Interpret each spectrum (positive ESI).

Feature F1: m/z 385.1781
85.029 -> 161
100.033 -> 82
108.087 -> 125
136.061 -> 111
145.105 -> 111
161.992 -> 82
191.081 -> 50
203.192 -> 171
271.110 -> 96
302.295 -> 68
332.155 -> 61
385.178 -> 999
Not annotated. Elutes at 18.5 min.

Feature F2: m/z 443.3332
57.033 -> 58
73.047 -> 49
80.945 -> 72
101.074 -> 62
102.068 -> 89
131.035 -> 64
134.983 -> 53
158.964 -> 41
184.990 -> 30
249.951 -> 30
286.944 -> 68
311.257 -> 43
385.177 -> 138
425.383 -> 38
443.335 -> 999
No confident match or formula. Elutes at 18.3 min.

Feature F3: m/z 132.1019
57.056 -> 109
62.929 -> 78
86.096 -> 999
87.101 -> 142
Ion C6H14NO2+, likely [M+H]+ of C6H13NO2; structure open. Class: Carboxylic acids and derivatives. (p = 0.98). Elutes at 18.5 min.
Candidates for C6H13NO2 [M+H]+, with the chance of each: Leucine, CC(C)CC(N)C(=O)O: 34% | Isoleucine, CCC(C)C(N)C(=O)O: 3% | something else: 63%
Peaks: 86.096 = C5H12N+

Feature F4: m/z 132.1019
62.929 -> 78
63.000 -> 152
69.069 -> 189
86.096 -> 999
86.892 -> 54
Ion C6H14NO2+, likely [M+H]+ of C6H13NO2; structure open. Class: Carboxylic acids and derivatives. (p = 0.98). Elutes at 18.1 min.
Candidates for C6H13NO2 [M+H]+, with the chance of each: Isoleucine, CCC(C)C(N)C(=O)O: 30% | Leucine, CC(C)CC(N)C(=O)O: 12% | Norleucine, CCCCC(N)C(=O)O: 7% | something else: 51%
Peaks: 86.096 = C5H12N+

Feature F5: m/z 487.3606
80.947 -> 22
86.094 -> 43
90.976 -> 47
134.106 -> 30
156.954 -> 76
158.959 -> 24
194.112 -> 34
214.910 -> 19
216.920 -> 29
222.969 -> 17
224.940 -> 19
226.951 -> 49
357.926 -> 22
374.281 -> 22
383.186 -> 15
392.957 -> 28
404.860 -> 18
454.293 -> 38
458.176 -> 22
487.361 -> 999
Not annotated. Elutes at 18.4 min.

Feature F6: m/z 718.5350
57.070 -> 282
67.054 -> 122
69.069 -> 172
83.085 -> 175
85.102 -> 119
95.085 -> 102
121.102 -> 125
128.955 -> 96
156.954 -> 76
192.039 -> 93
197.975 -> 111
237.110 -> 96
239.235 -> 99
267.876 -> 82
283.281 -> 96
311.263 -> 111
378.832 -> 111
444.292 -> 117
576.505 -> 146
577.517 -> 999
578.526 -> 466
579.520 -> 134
Lipid: PE 34:1 (C39H76NO8P, [M+H]+). Elutes at 18.2 min.
Peaks: 578.526 = C33H73NO4P+ | 311.263 = C22H33N+• | 156.954 = CH2O7P+ | 121.102 = C9H13+ | 85.102 = C6H13+ | 83.085 = C6H11+ | 67.054 = C5H7+ | 57.070 = C4H9+

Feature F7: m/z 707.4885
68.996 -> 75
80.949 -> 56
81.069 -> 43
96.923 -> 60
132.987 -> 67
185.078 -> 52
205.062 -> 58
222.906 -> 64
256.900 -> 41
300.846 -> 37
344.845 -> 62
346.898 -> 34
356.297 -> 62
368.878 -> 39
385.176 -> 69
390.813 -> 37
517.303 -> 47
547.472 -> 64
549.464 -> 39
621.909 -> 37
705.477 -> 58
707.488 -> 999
No annotation. Elutes at 18.5 min.

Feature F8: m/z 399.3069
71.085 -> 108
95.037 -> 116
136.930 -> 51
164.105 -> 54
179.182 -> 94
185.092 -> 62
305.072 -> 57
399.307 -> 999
Unknown. Elutes at 18.2 min.

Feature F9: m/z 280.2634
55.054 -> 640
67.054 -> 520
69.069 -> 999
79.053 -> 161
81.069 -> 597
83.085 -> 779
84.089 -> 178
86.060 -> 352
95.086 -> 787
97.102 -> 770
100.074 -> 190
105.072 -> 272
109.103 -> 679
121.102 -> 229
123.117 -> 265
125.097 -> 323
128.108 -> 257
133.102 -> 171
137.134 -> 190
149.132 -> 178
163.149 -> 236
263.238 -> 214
Ion formula C18H34NO+; adduct and structure open. (p = 1.00). Elutes at 18.3 min.
Peaks: 263.238 = C18H31O+ | 163.149 = C12H19+ | 149.132 = C11H17+ | 128.108 = C7H14NO+ | 125.097 = C8H13O+ | 123.117 = C9H15+ | 121.102 = C9H13+ | 97.102 = C7H13+ | 95.086 = C7H11+ | 86.060 = C4H8NO+ | 83.085 = C6H11+ | 81.069 = C6H9+ | 79.053 = C6H7+ | 69.069 = C5H9+ | 67.054 = C5H7+ | 55.054 = C4H7+

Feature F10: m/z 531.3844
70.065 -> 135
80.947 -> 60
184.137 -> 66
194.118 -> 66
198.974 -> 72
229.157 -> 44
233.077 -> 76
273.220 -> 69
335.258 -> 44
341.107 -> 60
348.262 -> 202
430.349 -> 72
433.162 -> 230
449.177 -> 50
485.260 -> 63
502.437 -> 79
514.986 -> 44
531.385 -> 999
Unknown. Elutes at 18.3 min.

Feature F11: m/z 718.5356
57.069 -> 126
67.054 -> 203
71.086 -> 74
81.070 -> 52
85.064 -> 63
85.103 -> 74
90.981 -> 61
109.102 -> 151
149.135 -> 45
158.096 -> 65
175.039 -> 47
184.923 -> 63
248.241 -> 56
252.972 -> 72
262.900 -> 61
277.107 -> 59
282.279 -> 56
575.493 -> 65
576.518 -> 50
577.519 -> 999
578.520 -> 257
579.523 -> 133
phosphatidylethanolamine; PE 34:1; C39H76NO8P; [M+H]+. Elutes at 18.5 min.
Peaks: 577.519 = C37H69O4+ | 282.279 = C18H36NO+ | 277.107 = C15H17O5+ | 175.039 = C10H7O3+ | 158.096 = C11H12N+ | 109.102 = C8H13+ | 85.064 = C5H9O+ | 81.070 = C6H9+ | 71.086 = C5H11+ | 67.054 = C5H7+ | 57.069 = C4H9+

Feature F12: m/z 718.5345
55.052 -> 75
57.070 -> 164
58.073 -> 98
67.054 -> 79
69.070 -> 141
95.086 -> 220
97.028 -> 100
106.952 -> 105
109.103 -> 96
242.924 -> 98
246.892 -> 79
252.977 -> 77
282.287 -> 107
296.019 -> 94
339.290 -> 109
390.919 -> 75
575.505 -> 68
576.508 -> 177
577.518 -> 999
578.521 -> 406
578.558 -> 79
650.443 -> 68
Fragments are those of a phosphatidylethanolamine. Mass fits PE 34:1, C39H76NO8P, as [M+H]+. Elutes at 18.6 min.
Peaks: 577.518 = C37H69O4+ | 575.505 = C37H67O4+ | 339.290 = C21H39O3+ | 97.028 = C5H5O2+ | 95.086 = C7H11+ | 69.070 = C5H9+ | 67.054 = C5H7+ | 57.070 = C4H9+

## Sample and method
Organism or sample type: Pseudomonas aeruginosa
Instrument: timsTOF Pro
Sample: time: grown to OD600 about 2; strain: isolate F1864; medium: LB medium; extract: methanol; material: bacterial cell pellet; method: reversed-phase C18 LC-MS, ESI positive, timsTOF Pro
Project: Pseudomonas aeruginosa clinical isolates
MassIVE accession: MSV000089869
